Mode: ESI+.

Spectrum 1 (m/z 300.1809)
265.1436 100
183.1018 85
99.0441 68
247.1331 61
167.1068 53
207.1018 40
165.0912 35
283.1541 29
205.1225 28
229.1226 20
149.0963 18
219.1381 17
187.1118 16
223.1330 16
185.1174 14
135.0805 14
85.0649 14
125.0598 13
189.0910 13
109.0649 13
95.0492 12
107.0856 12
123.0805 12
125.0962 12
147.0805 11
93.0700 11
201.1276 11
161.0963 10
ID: Ion C15H26NO5+, likely [M+NH4]+ of C15H22O5; structure open. Confidence 0.99. tR 5.1 min.
Peak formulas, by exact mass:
85.0649 C5H9O+
93.0700 C7H9+
95.0492 C6H7O+
99.0441 C5H7O2+
107.0856 C8H11+ loss of C7H15NO5
109.0649 C7H9O+ loss of C8H17NO4
125.0598 C7H9O2+ loss of C8H17NO3
147.0805 C10H11O+ loss of C5H15NO4
161.0963 C11H13O+ loss of C4H13NO4
183.1018 C10H15O3+ loss of C5H11NO2
185.1174 C10H17O3+ loss of C5H9NO2
187.1118 C13H15O+ loss of C2H11NO4
189.0910 C12H13O2+ loss of C3H13NO3
201.1276 C14H17O+ loss of CH9NO4
205.1225 C13H17O2+ loss of C2H9NO3
207.1018 C12H15O3+ loss of C3H11NO2
219.1381 C14H19O2+ loss of CH7NO3
223.1330 C13H19O3+ loss of C2H7NO2
229.1226 C15H17O2+ loss of H9NO3
247.1331 C15H19O3+ loss of 2 H2O + NH3
265.1436 C15H21O4+ loss of H2O + NH3
283.1541 C15H23O5+ loss of NH3

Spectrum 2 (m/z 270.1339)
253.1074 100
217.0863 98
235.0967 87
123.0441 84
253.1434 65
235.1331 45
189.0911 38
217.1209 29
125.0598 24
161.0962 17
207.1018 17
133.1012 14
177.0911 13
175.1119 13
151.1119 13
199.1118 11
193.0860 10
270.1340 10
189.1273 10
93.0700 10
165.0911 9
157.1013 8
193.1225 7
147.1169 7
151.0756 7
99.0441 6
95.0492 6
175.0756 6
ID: Ion C13H20NO5+, likely [M+NH4]+ of C13H16O5; structure open. Confidence 0.96. tR 5.1 min.
Peak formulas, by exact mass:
93.0700 C7H9+ loss of C6H11NO5
95.0492 C6H7O+ loss of C7H13NO4
99.0441 C5H7O2+ loss of C8H13NO3
123.0441 C7H7O2+ loss of C6H13NO3
125.0598 C7H9O2+ loss of C6H11NO3
147.1169 C11H15+ loss of C2H5NO5
151.0756 C9H11O2+ loss of C4H9NO3
151.1119 C10H15O+ loss of C3H5NO4
157.1013 C12H13+ loss of CH7NO5
161.0962 C11H13O+ loss of C2H7NO4
175.0756 C11H11O2+ loss of C2H9NO3
175.1119 C12H15O+ loss of CH5NO4
177.0911 C11H13O2+ loss of C2H7NO3
189.0911 C12H13O2+ loss of CH7NO3
193.0860 C11H13O3+ loss of C2H7NO2
193.1225 C12H17O2+ loss of CH3NO3
207.1018 C12H15O3+ loss of CH5NO2
217.0863 C13H13O3+ loss of 2 H2O + NH3
235.0967 C13H15O4+ loss of H2O + NH3
253.1074 C13H17O5+ loss of NH3
270.1340 precursor

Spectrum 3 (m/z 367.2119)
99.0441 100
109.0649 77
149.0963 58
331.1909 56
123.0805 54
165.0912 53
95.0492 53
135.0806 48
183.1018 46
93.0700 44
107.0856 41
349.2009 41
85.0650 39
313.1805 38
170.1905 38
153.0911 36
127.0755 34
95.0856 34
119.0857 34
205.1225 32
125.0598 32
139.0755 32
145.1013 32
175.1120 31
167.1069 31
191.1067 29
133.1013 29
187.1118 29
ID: Ion formula C20H31O6+; adduct and structure open. Confidence 0.97. tR 5.1 min.
Peak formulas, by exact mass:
85.0650 C5H9O+
93.0700 C7H9+
95.0492 C6H7O+
95.0856 C7H11+
99.0441 C5H7O2+
107.0856 C8H11+
109.0649 C7H9O+
119.0857 C9H11+
125.0598 C7H9O2+
127.0755 C7H11O2+
139.0755 C8H11O2+
153.0911 C9H13O2+
175.1120 C12H15O+ loss of C8H16O5
183.1018 C10H15O3+ loss of C10H16O3
187.1118 C13H15O+ loss of C7H16O5
191.1067 C12H15O2+ loss of C8H16O4
205.1225 C13H17O2+ loss of C7H14O4
313.1805 C20H25O3+ loss of 3 H2O
331.1909 C20H27O4+ loss of 2 H2O
349.2009 C20H29O5+ loss of H2O

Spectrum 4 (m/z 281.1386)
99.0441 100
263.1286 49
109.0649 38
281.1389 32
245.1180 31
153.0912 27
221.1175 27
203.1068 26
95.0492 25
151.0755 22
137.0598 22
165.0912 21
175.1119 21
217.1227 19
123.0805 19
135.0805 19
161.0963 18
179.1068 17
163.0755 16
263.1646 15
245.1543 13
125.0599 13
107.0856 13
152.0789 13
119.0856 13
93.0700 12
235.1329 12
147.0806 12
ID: Ion formula C15H21O5+; adduct and structure open. Confidence 1.00. tR 5.1 min.
Peak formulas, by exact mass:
93.0700 C7H9+ loss of C8H12O5
95.0492 C6H7O+ loss of C9H14O4
99.0441 C5H7O2+ loss of C10H14O3
107.0856 C8H11+ loss of C7H10O5
109.0649 C7H9O+ loss of C8H12O4
119.0856 C9H11+ loss of C6H10O5
125.0599 C7H9O2+ loss of C8H12O3
137.0598 C8H9O2+ loss of C7H12O3
147.0806 C10H11O+ loss of C5H10O4
151.0755 C9H11O2+ loss of C6H10O3
153.0912 C9H13O2+ loss of C6H8O3
161.0963 C11H13O+ loss of C4H8O4
163.0755 C10H11O2+ loss of C5H10O3
175.1119 C12H15O+ loss of C3H6O4
179.1068 C11H15O2+ loss of C4H6O3
203.1068 C13H15O2+ loss of C2H6O3
217.1227 C14H17O2+ loss of CH2O2 + H2O
221.1175 C13H17O3+ loss of C2H4O2
235.1329 C14H19O3+ loss of CH2O2
245.1180 C15H17O3+ loss of 2 H2O
263.1286 C15H19O4+ loss of H2O
281.1389 precursor

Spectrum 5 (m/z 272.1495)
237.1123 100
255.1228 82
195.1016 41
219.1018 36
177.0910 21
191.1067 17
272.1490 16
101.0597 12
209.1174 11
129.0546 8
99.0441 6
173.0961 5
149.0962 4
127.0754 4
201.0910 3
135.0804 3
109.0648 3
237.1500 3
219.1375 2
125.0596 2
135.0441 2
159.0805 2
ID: Ion C13H22NO5+, likely [M+NH4]+ of C13H18O5; structure open. Confidence 0.99. tR 5.1 min.
Peak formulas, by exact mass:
99.0441 C5H7O2+ loss of C8H15NO3
101.0597 C5H9O2+ loss of C8H13NO3
127.0754 C7H11O2+ loss of C6H11NO3
129.0546 C6H9O3+ loss of C7H13NO2
173.0961 C12H13O+ loss of CH9NO4
177.0910 C11H13O2+ loss of C2H9NO3
191.1067 C12H15O2+ loss of CH7NO3
195.1016 C11H15O3+ loss of C2H7NO2
209.1174 C12H17O3+ loss of CH5NO2
219.1018 C13H15O3+ loss of 2 H2O + NH3
237.1123 C13H17O4+ loss of H2O + NH3
255.1228 C13H19O5+ loss of NH3
272.1490 precursor

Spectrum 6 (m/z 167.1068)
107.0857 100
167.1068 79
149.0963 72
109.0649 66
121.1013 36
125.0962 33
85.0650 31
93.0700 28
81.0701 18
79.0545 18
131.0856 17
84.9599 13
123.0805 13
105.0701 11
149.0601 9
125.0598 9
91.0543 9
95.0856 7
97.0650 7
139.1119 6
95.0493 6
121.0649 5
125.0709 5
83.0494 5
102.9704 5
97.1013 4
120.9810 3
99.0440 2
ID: Ion formula C10H15O2+; adduct and structure open. Confidence 1.00. tR 5.1 min.
Peak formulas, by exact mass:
79.0545 C6H7+ loss of C4H8O2
81.0701 C6H9+ loss of C4H6O2
83.0494 C5H7O+ loss of C5H8O
85.0650 C5H9O+ loss of C5H6O
91.0543 C7H7+ loss of C3H8O2
93.0700 C7H9+ loss of C3H6O2
95.0493 C6H7O+ loss of C4H8O
95.0856 C7H11+ loss of C3H4O2
97.0650 C6H9O+ loss of C4H6O
105.0701 C8H9+ loss of C2H6O2
107.0857 C8H11+ loss of C2H4O2
109.0649 C7H9O+ loss of C3H6O
121.0649 C8H9O+ loss of C2H6O
125.0598 C7H9O2+ loss of C3H6
131.0856 C10H11+ loss of 2 H2O
139.1119 C9H15O+ loss of CO

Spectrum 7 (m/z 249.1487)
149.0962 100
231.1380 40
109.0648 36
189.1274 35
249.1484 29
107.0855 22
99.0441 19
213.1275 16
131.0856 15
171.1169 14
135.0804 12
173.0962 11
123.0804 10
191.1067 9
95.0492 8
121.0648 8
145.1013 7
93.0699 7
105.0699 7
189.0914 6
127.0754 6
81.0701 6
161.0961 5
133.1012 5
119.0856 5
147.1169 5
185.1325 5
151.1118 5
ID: Ion formula C15H21O3+; adduct and structure open. Confidence 1.00. tR 5.1 min.
Peak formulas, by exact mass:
81.0701 C6H9+ loss of C9H12O3
93.0699 C7H9+ loss of C8H12O3
95.0492 C6H7O+ loss of C9H14O2
99.0441 C5H7O2+ loss of C10H14O
105.0699 C8H9+ loss of C7H12O3
107.0855 C8H11+ loss of C7H10O3
109.0648 C7H9O+ loss of C8H12O2
119.0856 C9H11+ loss of C6H10O3
121.0648 C8H9O+ loss of C7H12O2
127.0754 C7H11O2+ loss of C8H10O
131.0856 C10H11+ loss of C5H10O3
147.1169 C11H15+ loss of C4H6O3
151.1118 C10H15O+ loss of C5H6O2
161.0961 C11H13O+ loss of C4H8O2
171.1169 C13H15+ loss of C2H6O3
173.0962 C12H13O+ loss of C3H8O2
185.1325 C14H17+ loss of CH2O2 + H2O
189.0914 C12H13O2+ loss of C3H8O
189.1274 C13H17O+ loss of C2H4O2
191.1067 C12H15O2+ loss of C3H6O
213.1275 C15H17O+ loss of 2 H2O
231.1380 C15H19O2+ loss of H2O
249.1484 precursor

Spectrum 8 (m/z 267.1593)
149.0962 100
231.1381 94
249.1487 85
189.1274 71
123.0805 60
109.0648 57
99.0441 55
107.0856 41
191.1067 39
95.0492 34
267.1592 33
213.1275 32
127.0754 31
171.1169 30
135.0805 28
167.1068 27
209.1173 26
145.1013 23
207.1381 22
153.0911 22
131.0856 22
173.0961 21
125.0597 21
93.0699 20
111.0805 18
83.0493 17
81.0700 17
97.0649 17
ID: Ion formula C15H23O4+; adduct and structure open. Confidence 1.00. tR 5.1 min.
Peak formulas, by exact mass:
81.0700 C6H9+ loss of C9H14O4
83.0493 C5H7O+ loss of C10H16O3
93.0699 C7H9+ loss of C8H14O4
95.0492 C6H7O+ loss of C9H16O3
97.0649 C6H9O+ loss of C9H14O3
99.0441 C5H7O2+ loss of C10H16O2
107.0856 C8H11+ loss of C7H12O4
109.0648 C7H9O+ loss of C8H14O3
111.0805 C7H11O+ loss of C8H12O3
125.0597 C7H9O2+ loss of C8H14O2
127.0754 C7H11O2+ loss of C8H12O2
131.0856 C10H11+ loss of C5H12O4
153.0911 C9H13O2+ loss of C6H10O2
171.1169 C13H15+ loss of C2H8O4
173.0961 C12H13O+ loss of C3H10O3
189.1274 C13H17O+ loss of C2H6O3
191.1067 C12H15O2+ loss of C3H8O2
207.1381 C13H19O2+ loss of C2H4O2
209.1173 C12H17O3+ loss of C3H6O
213.1275 C15H17O+ loss of 3 H2O
231.1381 C15H19O2+ loss of 2 H2O
249.1487 C15H21O3+ loss of H2O
267.1592 precursor

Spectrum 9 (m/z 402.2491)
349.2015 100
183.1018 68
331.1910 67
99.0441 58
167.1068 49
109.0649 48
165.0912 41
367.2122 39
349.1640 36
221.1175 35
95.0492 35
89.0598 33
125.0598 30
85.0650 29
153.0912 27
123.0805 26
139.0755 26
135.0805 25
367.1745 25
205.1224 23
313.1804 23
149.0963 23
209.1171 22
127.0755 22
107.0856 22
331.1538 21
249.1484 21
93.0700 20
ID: Ion C20H36NO7+, likely [M+NH4]+ of C20H32O7; structure open. Confidence 0.90. tR 5.1 min.
Peak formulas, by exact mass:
85.0650 C5H9O+
89.0598 C4H9O2+
93.0700 C7H9+
95.0492 C6H7O+
99.0441 C5H7O2+
107.0856 C8H11+
109.0649 C7H9O+
125.0598 C7H9O2+
127.0755 C7H11O2+
139.0755 C8H11O2+
153.0912 C9H13O2+
183.1018 C10H15O3+
205.1224 C13H17O2+ loss of C7H19NO5
209.1171 C12H17O3+ loss of C8H19NO4
221.1175 C13H17O3+ loss of C7H19NO4
313.1804 C20H25O3+ loss of H11NO4
331.1910 C20H27O4+ loss of H9NO3
349.2015 C20H29O5+ loss of 2 H2O + NH3
367.2122 C20H31O6+ loss of H2O + NH3

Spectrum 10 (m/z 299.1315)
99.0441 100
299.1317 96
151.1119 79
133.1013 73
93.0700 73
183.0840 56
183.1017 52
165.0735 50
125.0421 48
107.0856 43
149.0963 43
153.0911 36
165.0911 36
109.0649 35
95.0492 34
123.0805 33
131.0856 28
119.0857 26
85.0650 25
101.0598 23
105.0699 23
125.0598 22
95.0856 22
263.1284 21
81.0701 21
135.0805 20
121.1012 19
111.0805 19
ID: Tentative composition C15H23O4S+. Confidence 0.72. tR 5.1 min.
Peak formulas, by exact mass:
81.0701 C6H9+
85.0650 C5H9O+
93.0700 C7H9+
95.0492 C6H7O+
95.0856 C7H11+
99.0441 C5H7O2+
101.0598 C5H9O2+ loss of C10H14O2S
105.0699 C8H9+ loss of C7H14O4S
107.0856 C8H11+ loss of C7H12O4S
109.0649 C7H9O+ loss of C8H14O3S
111.0805 C7H11O+ loss of C8H12O3S
119.0857 C9H11+ loss of C6H12O4S
125.0421 C7H9S+ loss of C8H14O4
125.0598 C7H9O2+ loss of C8H14O2S
131.0856 C10H11+ loss of C5H12O4S
151.1119 C10H15O+ loss of C5H8O3S
153.0911 C9H13O2+ loss of C6H10O2S
165.0735 C10H13S+ loss of C5H10O4
183.0840 C10H15OS+ loss of C5H8O3
183.1017 C10H15O3+ loss of C5H8OS
263.1284 C15H19O4+ loss of H4S
299.1317 precursor

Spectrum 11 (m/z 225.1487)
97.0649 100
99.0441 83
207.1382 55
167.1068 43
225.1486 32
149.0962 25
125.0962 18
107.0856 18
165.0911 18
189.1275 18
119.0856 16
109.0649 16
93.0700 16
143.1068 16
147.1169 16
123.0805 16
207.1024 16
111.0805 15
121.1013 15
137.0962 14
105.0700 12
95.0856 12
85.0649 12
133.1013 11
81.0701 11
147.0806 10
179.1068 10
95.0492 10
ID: Ion C13H21O3+, likely [M+H]+ of C13H20O3; structure open. Confidence 0.88. tR 5.1 min.
Peak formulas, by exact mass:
81.0701 C6H9+ loss of C7H12O3
85.0649 C5H9O+ loss of C8H12O2
93.0700 C7H9+ loss of C6H12O3
95.0492 C6H7O+ loss of C7H14O2
95.0856 C7H11+ loss of C6H10O3
97.0649 C6H9O+ loss of C7H12O2
99.0441 C5H7O2+ loss of C8H14O
105.0700 C8H9+ loss of C5H12O3
107.0856 C8H11+ loss of C5H10O3
109.0649 C7H9O+ loss of C6H12O2
111.0805 C7H11O+ loss of C6H10O2
119.0856 C9H11+ loss of C4H10O3
137.0962 C9H13O+ loss of C4H8O2
143.1068 C8H15O2+ loss of C5H6O
147.0806 C10H11O+ loss of C3H10O2
147.1169 C11H15+ loss of C2H6O3
179.1068 C11H15O2+ loss of C2H6O
189.1275 C13H17O+ loss of 2 H2O
207.1382 C13H19O2+ loss of H2O
225.1486 precursor

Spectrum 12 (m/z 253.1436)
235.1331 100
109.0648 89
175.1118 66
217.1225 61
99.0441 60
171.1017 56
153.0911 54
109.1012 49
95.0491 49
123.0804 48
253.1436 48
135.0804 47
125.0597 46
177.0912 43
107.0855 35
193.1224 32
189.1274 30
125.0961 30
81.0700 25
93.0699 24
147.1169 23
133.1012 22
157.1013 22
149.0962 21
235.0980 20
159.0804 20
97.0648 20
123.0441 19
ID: Ion formula C14H21O4+; adduct and structure open. Confidence 1.00. tR 5.1 min.
Peak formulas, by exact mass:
81.0700 C6H9+ loss of C8H12O4
93.0699 C7H9+ loss of C7H12O4
95.0491 C6H7O+ loss of C8H14O3
97.0648 C6H9O+ loss of C8H12O3
99.0441 C5H7O2+ loss of C9H14O2
107.0855 C8H11+ loss of C6H10O4
109.0648 C7H9O+ loss of C7H12O3
109.1012 C8H13+ loss of C6H8O4
123.0441 C7H7O2+ loss of C7H14O2
125.0597 C7H9O2+ loss of C7H12O2
147.1169 C11H15+ loss of C3H6O4
153.0911 C9H13O2+ loss of C5H8O2
157.1013 C12H13+ loss of C2H8O4
159.0804 C11H11O+ loss of C3H10O3
171.1017 C9H15O3+ loss of C5H6O
175.1118 C12H15O+ loss of C2H6O3
177.0912 C11H13O2+ loss of C3H8O2
189.1274 C13H17O+ loss of CH2O2 + H2O
193.1224 C12H17O2+ loss of C2H4O2
217.1225 C14H17O2+ loss of 2 H2O
235.1331 C14H19O3+ loss of H2O
253.1436 precursor

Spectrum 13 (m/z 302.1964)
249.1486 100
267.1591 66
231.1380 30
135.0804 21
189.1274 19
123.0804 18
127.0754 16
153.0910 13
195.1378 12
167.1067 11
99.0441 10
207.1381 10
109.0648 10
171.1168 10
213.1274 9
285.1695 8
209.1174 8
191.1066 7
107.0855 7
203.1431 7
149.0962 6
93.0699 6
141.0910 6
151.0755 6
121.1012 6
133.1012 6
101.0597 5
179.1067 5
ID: Ion formula C15H28NO5+; adduct and structure open. Confidence 1.00. tR 5.1 min.
Peak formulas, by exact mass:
93.0699 C7H9+
99.0441 C5H7O2+
101.0597 C5H9O2+
107.0855 C8H11+ loss of C7H17NO5
109.0648 C7H9O+ loss of C8H19NO4
127.0754 C7H11O2+ loss of C8H17NO3
141.0910 C8H13O2+ loss of C7H15NO3
151.0755 C9H11O2+ loss of C6H17NO3
153.0910 C9H13O2+ loss of C6H15NO3
171.1168 C13H15+ loss of C2H13NO5
189.1274 C13H17O+ loss of C2H11NO4
191.1066 C12H15O2+ loss of C3H13NO3
195.1378 C12H19O2+ loss of C3H9NO3
203.1431 C14H19O+ loss of CH9NO4
207.1381 C13H19O2+ loss of C2H9NO3
209.1174 C12H17O3+ loss of C3H11NO2
213.1274 C15H17O+ loss of H11NO4
231.1380 C15H19O2+ loss of H9NO3
249.1486 C15H21O3+ loss of 2 H2O + NH3
267.1591 C15H23O4+ loss of H2O + NH3
285.1695 C15H25O5+ loss of NH3

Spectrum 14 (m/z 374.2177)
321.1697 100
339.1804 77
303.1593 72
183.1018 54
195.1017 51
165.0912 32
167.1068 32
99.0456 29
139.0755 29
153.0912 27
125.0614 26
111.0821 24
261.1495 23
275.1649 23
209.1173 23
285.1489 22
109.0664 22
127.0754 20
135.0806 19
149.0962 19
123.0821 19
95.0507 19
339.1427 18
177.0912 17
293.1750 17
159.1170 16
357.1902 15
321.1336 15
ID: Ion C18H32NO7+, likely [M+NH4]+ of C18H28O7; structure open. Confidence 1.00. tR 5.1 min.
Peak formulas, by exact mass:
127.0754 C7H11O2+
139.0755 C8H11O2+
153.0912 C9H13O2+
159.1170 C12H15+
177.0912 C11H13O2+ loss of C7H19NO5
183.1018 C10H15O3+ loss of C8H17NO4
195.1017 C11H15O3+ loss of C7H17NO4
209.1173 C12H17O3+ loss of C6H15NO4
261.1495 C16H21O3+ loss of C2H11NO4
275.1649 C17H23O3+ loss of CH9NO4
285.1489 C18H21O3+ loss of H11NO4
293.1750 C17H25O4+ loss of CH7NO3
303.1593 C18H23O4+ loss of H9NO3
321.1697 C18H25O5+ loss of 2 H2O + NH3
339.1804 C18H27O6+ loss of H2O + NH3
357.1902 C18H29O7+ loss of NH3

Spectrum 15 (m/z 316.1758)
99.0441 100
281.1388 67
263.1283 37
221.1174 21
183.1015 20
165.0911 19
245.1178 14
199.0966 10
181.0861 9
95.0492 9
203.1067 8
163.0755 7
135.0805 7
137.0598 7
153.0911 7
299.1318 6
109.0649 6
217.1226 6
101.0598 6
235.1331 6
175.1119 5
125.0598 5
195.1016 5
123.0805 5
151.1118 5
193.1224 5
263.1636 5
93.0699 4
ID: Ion formula C15H26NO6+; adduct and structure open. Confidence 1.00. tR 5.1 min.
Peak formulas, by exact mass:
93.0699 C7H9+
95.0492 C6H7O+
99.0441 C5H7O2+
101.0598 C5H9O2+
109.0649 C7H9O+
125.0598 C7H9O2+ loss of C8H17NO4
137.0598 C8H9O2+ loss of C7H17NO4
151.1118 C10H15O+ loss of C5H11NO5
153.0911 C9H13O2+ loss of C6H13NO4
163.0755 C10H11O2+ loss of C5H15NO4
175.1119 C12H15O+ loss of C3H11NO5
181.0861 C10H13O3+ loss of C5H13NO3
183.1015 C10H15O3+ loss of C5H11NO3
193.1224 C12H17O2+ loss of C3H9NO4
195.1016 C11H15O3+ loss of C4H11NO3
199.0966 C10H15O4+ loss of C5H11NO2
203.1067 C13H15O2+ loss of C2H11NO4
217.1226 C14H17O2+ loss of CH9NO4
221.1174 C13H17O3+ loss of C2H9NO3
235.1331 C14H19O3+ loss of CH7NO3
245.1178 C15H17O3+ loss of H9NO3
263.1283 C15H19O4+ loss of 2 H2O + NH3
281.1388 C15H21O5+ loss of H2O + NH3

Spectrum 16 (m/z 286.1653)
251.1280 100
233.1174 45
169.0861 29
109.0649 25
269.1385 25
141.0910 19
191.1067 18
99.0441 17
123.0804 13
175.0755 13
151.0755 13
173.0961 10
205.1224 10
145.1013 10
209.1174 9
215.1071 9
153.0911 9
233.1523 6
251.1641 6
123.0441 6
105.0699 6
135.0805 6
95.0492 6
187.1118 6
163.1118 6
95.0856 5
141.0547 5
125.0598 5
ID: Ion C14H24NO5+, likely [M+NH4]+ of C14H20O5; structure open. Confidence 0.99. tR 5.0 min.
Peak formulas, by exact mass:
95.0492 C6H7O+ loss of C8H17NO4
95.0856 C7H11+ loss of C7H13NO5
99.0441 C5H7O2+ loss of C9H17NO3
105.0699 C8H9+ loss of C6H15NO5
109.0649 C7H9O+ loss of C7H15NO4
123.0441 C7H7O2+ loss of C7H17NO3
125.0598 C7H9O2+ loss of C7H15NO3
141.0547 C7H9O3+ loss of C7H15NO2
141.0910 C8H13O2+ loss of C6H11NO3
151.0755 C9H11O2+ loss of C5H13NO3
153.0911 C9H13O2+ loss of C5H11NO3
163.1118 C11H15O+ loss of C3H9NO4
169.0861 C9H13O3+ loss of C5H11NO2
173.0961 C12H13O+ loss of C2H11NO4
175.0755 C11H11O2+ loss of C3H13NO3
187.1118 C13H15O+ loss of CH9NO4
191.1067 C12H15O2+ loss of C2H9NO3
205.1224 C13H17O2+ loss of CH7NO3
209.1174 C12H17O3+ loss of C2H7NO2
215.1071 C14H15O2+ loss of H9NO3
233.1174 C14H17O3+ loss of 2 H2O + NH3
251.1280 C14H19O4+ loss of H2O + NH3
269.1385 C14H21O5+ loss of NH3

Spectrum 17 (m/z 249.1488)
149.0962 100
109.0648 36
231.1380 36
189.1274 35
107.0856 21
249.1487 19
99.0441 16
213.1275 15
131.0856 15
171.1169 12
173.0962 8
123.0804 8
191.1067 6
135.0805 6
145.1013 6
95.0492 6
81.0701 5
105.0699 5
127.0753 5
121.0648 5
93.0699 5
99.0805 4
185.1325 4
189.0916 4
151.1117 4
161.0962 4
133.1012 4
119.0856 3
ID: Ion formula C15H21O3+; adduct and structure open. Confidence 1.00. tR 5.0 min.
Peak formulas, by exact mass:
81.0701 C6H9+ loss of C9H12O3
93.0699 C7H9+ loss of C8H12O3
95.0492 C6H7O+ loss of C9H14O2
99.0441 C5H7O2+ loss of C10H14O
105.0699 C8H9+ loss of C7H12O3
107.0856 C8H11+ loss of C7H10O3
109.0648 C7H9O+ loss of C8H12O2
121.0648 C8H9O+ loss of C7H12O2
127.0753 C7H11O2+ loss of C8H10O
131.0856 C10H11+ loss of C5H10O3
171.1169 C13H15+ loss of C2H6O3
173.0962 C12H13O+ loss of C3H8O2
189.1274 C13H17O+ loss of C2H4O2
191.1067 C12H15O2+ loss of C3H6O
213.1275 C15H17O+ loss of 2 H2O
231.1380 C15H19O2+ loss of H2O
249.1487 precursor

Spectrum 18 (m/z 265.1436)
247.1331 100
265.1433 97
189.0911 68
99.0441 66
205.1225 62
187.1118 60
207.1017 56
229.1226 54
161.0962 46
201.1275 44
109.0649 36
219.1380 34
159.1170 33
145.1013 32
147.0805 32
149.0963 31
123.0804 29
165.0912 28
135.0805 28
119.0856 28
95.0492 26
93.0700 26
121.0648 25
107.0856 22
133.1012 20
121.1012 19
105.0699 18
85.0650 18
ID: Ion formula C15H21O4+; adduct and structure open. Confidence 1.00. tR 5.1 min.
Peak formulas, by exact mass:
85.0650 C5H9O+ loss of C10H12O3
93.0700 C7H9+ loss of C8H12O4
95.0492 C6H7O+ loss of C9H14O3
99.0441 C5H7O2+ loss of C10H14O2
105.0699 C8H9+ loss of C7H12O4
107.0856 C8H11+ loss of C7H10O4
109.0649 C7H9O+ loss of C8H12O3
119.0856 C9H11+ loss of C6H10O4
121.0648 C8H9O+ loss of C7H12O3
147.0805 C10H11O+ loss of C5H10O3
159.1170 C12H15+ loss of C3H6O4
161.0962 C11H13O+ loss of C4H8O3
187.1118 C13H15O+ loss of C2H6O3
189.0911 C12H13O2+ loss of C3H8O2
201.1275 C14H17O+ loss of CH2O2 + H2O
205.1225 C13H17O2+ loss of C2H4O2
207.1017 C12H15O3+ loss of C3H6O
219.1380 C14H19O2+ loss of CH2O2
229.1226 C15H17O2+ loss of 2 H2O
247.1331 C15H19O3+ loss of H2O
265.1433 precursor

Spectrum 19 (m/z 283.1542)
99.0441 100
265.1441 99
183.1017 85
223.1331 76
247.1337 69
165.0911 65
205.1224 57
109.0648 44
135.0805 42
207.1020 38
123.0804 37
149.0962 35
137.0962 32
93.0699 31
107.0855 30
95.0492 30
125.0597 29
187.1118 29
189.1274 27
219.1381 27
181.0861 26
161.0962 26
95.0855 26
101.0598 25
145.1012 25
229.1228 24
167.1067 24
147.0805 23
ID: Ion formula C15H23O5+; adduct and structure open. Confidence 1.00. tR 5.1 min.
Peak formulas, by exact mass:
93.0699 C7H9+ loss of C8H14O5
95.0492 C6H7O+ loss of C9H16O4
95.0855 C7H11+ loss of C8H12O5
99.0441 C5H7O2+ loss of C10H16O3
101.0598 C5H9O2+ loss of C10H14O3
107.0855 C8H11+ loss of C7H12O5
109.0648 C7H9O+ loss of C8H14O4
125.0597 C7H9O2+ loss of C8H14O3
137.0962 C9H13O+ loss of C6H10O4
147.0805 C10H11O+ loss of C5H12O4
161.0962 C11H13O+ loss of C4H10O4
181.0861 C10H13O3+ loss of C5H10O2
183.1017 C10H15O3+ loss of C5H8O2
187.1118 C13H15O+ loss of C2H8O4
189.1274 C13H17O+ loss of C2H6O4
205.1224 C13H17O2+ loss of C2H6O3
207.1020 C12H15O3+ loss of C3H8O2
219.1381 C14H19O2+ loss of CH2O2 + H2O
223.1331 C13H19O3+ loss of C2H4O2
229.1228 C15H17O2+ loss of 3 H2O
247.1337 C15H19O3+ loss of 2 H2O
265.1441 C15H21O4+ loss of H2O

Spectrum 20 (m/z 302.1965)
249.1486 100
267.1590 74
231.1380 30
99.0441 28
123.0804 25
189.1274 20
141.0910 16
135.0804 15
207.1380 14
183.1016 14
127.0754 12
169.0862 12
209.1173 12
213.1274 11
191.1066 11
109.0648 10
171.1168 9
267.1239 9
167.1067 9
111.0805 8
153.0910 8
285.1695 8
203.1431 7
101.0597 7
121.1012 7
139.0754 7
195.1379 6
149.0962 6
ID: Ion formula C15H28NO5+; adduct and structure open. Confidence 1.00. tR 5.0 min.
Peak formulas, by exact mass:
99.0441 C5H7O2+
101.0597 C5H9O2+
109.0648 C7H9O+ loss of C8H19NO4
111.0805 C7H11O+ loss of C8H17NO4
127.0754 C7H11O2+ loss of C8H17NO3
139.0754 C8H11O2+ loss of C7H17NO3
141.0910 C8H13O2+ loss of C7H15NO3
153.0910 C9H13O2+ loss of C6H15NO3
169.0862 C9H13O3+ loss of C6H15NO2
171.1168 C13H15+ loss of C2H13NO5
183.1016 C10H15O3+ loss of C5H13NO2
189.1274 C13H17O+ loss of C2H11NO4
191.1066 C12H15O2+ loss of C3H13NO3
195.1379 C12H19O2+ loss of C3H9NO3
203.1431 C14H19O+ loss of CH9NO4
207.1380 C13H19O2+ loss of C2H9NO3
209.1173 C12H17O3+ loss of C3H11NO2
213.1274 C15H17O+ loss of H11NO4
231.1380 C15H19O2+ loss of H9NO3
249.1486 C15H21O3+ loss of 2 H2O + NH3
267.1590 C15H23O4+ loss of H2O + NH3
285.1695 C15H25O5+ loss of NH3

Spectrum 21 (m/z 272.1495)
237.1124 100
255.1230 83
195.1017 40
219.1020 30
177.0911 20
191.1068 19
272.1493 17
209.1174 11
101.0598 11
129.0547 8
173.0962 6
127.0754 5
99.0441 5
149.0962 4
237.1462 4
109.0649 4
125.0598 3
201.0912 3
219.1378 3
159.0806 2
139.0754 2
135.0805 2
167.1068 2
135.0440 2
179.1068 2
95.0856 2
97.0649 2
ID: Ion C13H22NO5+, likely [M+NH4]+ of C13H18O5; structure open. Confidence 0.99. tR 5.0 min.
Peak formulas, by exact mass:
99.0441 C5H7O2+ loss of C8H15NO3
101.0598 C5H9O2+ loss of C8H13NO3
127.0754 C7H11O2+ loss of C6H11NO3
129.0547 C6H9O3+ loss of C7H13NO2
173.0962 C12H13O+ loss of CH9NO4
177.0911 C11H13O2+ loss of C2H9NO3
191.1068 C12H15O2+ loss of CH7NO3
195.1017 C11H15O3+ loss of C2H7NO2
209.1174 C12H17O3+ loss of CH5NO2
219.1020 C13H15O3+ loss of 2 H2O + NH3
237.1124 C13H17O4+ loss of H2O + NH3
255.1230 C13H19O5+ loss of NH3
272.1493 precursor

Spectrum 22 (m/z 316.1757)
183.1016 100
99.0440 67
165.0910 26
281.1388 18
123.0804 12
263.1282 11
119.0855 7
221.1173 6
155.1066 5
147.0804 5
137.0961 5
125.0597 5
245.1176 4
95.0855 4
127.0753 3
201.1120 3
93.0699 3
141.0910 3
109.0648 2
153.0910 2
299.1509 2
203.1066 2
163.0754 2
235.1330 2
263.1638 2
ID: Ion formula C15H26NO6+; adduct and structure open. Confidence 1.00. tR 5.2 min.
Peak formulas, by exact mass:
99.0440 C5H7O2+
119.0855 C9H11+ loss of C6H15NO6
125.0597 C7H9O2+ loss of C8H17NO4
137.0961 C9H13O+ loss of C6H13NO5
147.0804 C10H11O+ loss of C5H15NO5
155.1066 C9H15O2+ loss of C6H11NO4
183.1016 C10H15O3+ loss of C5H11NO3
221.1173 C13H17O3+ loss of C2H9NO3
263.1282 C15H19O4+ loss of 2 H2O + NH3
281.1388 C15H21O5+ loss of H2O + NH3

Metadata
Source given for the study: environmental samples
Instrument: Q Exactive
Study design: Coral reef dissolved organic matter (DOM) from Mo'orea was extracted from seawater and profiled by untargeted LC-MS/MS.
Method: Q Exactive LC-MS/MS, PPL extract
Material: seawater DOM (PPL extract)
Setting: coral reef, Mo'orea
Title: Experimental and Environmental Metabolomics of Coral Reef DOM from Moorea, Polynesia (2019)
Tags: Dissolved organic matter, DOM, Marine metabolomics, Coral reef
